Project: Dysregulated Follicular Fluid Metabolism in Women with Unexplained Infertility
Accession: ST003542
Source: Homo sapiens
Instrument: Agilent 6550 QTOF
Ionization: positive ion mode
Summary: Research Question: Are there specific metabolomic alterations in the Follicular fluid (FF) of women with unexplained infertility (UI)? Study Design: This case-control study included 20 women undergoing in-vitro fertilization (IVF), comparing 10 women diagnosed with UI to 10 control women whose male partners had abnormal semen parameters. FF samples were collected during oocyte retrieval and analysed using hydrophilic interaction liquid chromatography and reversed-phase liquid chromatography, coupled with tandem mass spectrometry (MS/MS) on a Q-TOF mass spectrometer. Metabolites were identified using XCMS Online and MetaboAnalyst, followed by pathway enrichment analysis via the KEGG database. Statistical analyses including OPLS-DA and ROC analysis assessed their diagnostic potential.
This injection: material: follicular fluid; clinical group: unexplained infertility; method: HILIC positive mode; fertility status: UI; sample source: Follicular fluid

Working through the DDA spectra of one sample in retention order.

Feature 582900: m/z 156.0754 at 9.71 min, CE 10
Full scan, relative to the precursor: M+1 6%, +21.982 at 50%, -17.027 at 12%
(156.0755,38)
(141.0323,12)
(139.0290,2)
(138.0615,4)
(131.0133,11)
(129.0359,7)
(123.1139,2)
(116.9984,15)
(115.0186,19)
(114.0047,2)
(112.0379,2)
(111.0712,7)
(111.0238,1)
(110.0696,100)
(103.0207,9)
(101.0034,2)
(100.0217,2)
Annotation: [M+H]+ of C6H9N3O2: histidine, NC(Cc1c[nH]cn1)C(=O)O. Class: Carboxylic acids and derivatives. (p = 0.91).
Ranked candidates for C6H9N3O2 [M+H]+: histidine, NC(Cc1c[nH]cn1)C(=O)O, p=91%; other, p=9%
Peak assignments: 156.0755 = precursor; 110.0696 = C5H8N3+ histidine immonium

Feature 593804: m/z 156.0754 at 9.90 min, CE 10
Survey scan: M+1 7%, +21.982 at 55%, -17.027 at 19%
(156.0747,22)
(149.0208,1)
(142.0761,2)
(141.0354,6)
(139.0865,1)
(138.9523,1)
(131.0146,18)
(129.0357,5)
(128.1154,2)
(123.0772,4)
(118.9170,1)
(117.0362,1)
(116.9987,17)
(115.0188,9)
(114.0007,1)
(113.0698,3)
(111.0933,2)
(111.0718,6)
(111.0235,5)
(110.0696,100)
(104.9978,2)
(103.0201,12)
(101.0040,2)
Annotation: [M+H]+ of C6H9N3O2: histidine, NC(Cc1c[nH]cn1)C(=O)O. Class: Carboxylic acids and derivatives. (p = 0.91).
Ranked candidates for C6H9N3O2 [M+H]+: histidine, NC(Cc1c[nH]cn1)C(=O)O, p=91%; other, p=9%
Peak assignments: 156.0747 = precursor; 110.0696 = C5H8N3+ histidine immonium

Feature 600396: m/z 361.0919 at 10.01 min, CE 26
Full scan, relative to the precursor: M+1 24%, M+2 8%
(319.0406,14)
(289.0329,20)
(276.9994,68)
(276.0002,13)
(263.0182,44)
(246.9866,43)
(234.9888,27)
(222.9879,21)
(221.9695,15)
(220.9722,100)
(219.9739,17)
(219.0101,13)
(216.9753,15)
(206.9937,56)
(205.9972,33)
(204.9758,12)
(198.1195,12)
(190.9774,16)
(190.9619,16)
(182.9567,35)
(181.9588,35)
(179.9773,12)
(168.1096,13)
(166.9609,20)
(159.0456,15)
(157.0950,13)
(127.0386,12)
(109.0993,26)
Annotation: Unassigned.

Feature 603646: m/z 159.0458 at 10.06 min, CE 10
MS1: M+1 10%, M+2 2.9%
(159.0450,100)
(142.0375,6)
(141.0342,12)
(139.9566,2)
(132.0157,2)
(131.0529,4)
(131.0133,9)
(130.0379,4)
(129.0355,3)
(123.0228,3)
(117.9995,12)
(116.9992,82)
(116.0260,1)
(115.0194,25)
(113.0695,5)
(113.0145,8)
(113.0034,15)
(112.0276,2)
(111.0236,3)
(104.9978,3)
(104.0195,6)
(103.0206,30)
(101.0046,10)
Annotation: The ion is C7H11O2S+. May be an in-source fragment. (p = 0.91).
Peak assignments: 159.0450 = precursor; 116.9992 = C4H5O2S+ (loss of C3H6); 115.0194 = C5H7OS+ (loss of C2H4O); 103.0206 = C4H7OS+ (loss of C3H4O); 101.0046 = C4H5OS+ (loss of C3H6O)

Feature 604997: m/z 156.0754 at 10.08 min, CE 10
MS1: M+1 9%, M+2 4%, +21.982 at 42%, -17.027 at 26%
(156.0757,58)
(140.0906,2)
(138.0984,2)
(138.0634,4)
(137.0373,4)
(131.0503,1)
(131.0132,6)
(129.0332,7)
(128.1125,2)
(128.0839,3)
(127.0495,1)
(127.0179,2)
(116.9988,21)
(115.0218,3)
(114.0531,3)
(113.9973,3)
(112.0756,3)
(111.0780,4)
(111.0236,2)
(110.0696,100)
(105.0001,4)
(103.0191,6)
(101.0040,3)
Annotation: [M+H]+ of C6H9N3O2: histidine, NC(Cc1c[nH]cn1)C(=O)O. Class: Carboxylic acids and derivatives. (p = 0.90).
Ranked candidates for C6H9N3O2 [M+H]+: histidine, NC(Cc1c[nH]cn1)C(=O)O, p=90%; other, p=10%
Peak assignments: 156.0757 = precursor; 110.0696 = C5H8N3+ histidine immonium

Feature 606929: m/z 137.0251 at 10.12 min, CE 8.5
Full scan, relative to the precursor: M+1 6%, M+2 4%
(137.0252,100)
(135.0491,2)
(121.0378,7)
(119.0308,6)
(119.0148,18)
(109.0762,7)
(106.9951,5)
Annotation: No confident match or formula.

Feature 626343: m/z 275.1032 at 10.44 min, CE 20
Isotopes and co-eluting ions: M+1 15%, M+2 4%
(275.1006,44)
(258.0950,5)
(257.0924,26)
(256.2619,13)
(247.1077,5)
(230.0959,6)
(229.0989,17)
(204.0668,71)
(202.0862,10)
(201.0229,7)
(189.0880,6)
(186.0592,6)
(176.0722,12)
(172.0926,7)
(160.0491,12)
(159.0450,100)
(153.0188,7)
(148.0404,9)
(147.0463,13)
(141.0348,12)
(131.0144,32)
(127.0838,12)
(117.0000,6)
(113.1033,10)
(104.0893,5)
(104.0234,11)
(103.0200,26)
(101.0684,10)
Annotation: Not annotated.

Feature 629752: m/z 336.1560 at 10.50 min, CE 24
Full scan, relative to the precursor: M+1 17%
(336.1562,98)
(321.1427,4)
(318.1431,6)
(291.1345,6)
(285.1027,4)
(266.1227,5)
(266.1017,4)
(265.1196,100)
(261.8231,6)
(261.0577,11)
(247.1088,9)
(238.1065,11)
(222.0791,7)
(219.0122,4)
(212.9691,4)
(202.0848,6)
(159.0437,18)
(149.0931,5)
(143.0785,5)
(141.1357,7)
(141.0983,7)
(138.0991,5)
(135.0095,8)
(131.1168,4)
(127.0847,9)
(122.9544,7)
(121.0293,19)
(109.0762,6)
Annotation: Not annotated.

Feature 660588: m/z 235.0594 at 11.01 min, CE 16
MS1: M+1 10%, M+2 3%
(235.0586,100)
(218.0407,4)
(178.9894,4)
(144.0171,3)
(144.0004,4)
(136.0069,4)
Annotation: Unknown.

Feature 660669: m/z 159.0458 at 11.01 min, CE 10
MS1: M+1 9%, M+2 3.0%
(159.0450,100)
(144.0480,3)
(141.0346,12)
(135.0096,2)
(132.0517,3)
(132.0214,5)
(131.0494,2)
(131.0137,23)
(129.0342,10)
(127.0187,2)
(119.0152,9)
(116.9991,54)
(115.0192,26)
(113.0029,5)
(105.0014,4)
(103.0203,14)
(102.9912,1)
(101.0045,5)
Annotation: The ion is C7H11O2S+. May be an in-source fragment. (p = 0.91).
Peak assignments: 159.0450 = precursor; 141.0346 = C7H9OS+ (loss of H2O); 119.0152 = C4H7O2S+ (loss of C3H4); 116.9991 = C4H5O2S+ (loss of C3H6); 115.0192 = C5H7OS+ (loss of C2H4O); 103.0203 = C4H7OS+ (loss of C3H4O); 101.0045 = C4H5OS+ (loss of C3H6O)

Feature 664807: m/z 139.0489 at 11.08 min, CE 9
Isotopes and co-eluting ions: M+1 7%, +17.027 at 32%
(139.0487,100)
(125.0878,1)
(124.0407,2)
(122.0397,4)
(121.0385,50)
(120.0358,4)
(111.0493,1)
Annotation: The ion is C6H7N2O2+. (p = 1.00).
Ranked candidates for C6H6N2O2 [M+H]+: Nicoxamat, O=C(NO)c1cccnc1, p=16%; 2-aminonicotinic acid, Nc1ncccc1C(=O)O, p=5%; Urocanic acid, O=C(O)C=Cc1cnc[nH]1, p=5%; other, p=74%
Peak assignments: 139.0487 = precursor; 121.0385 = C6H5N2O+ (loss of H2O)

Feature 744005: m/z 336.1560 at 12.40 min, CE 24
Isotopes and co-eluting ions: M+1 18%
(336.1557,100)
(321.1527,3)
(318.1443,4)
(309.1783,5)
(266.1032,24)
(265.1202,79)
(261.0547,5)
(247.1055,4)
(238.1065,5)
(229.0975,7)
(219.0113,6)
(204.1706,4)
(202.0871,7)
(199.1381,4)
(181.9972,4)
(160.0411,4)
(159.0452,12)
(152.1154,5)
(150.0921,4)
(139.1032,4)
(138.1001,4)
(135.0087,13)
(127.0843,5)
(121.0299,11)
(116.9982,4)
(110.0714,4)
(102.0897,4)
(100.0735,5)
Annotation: No annotation.
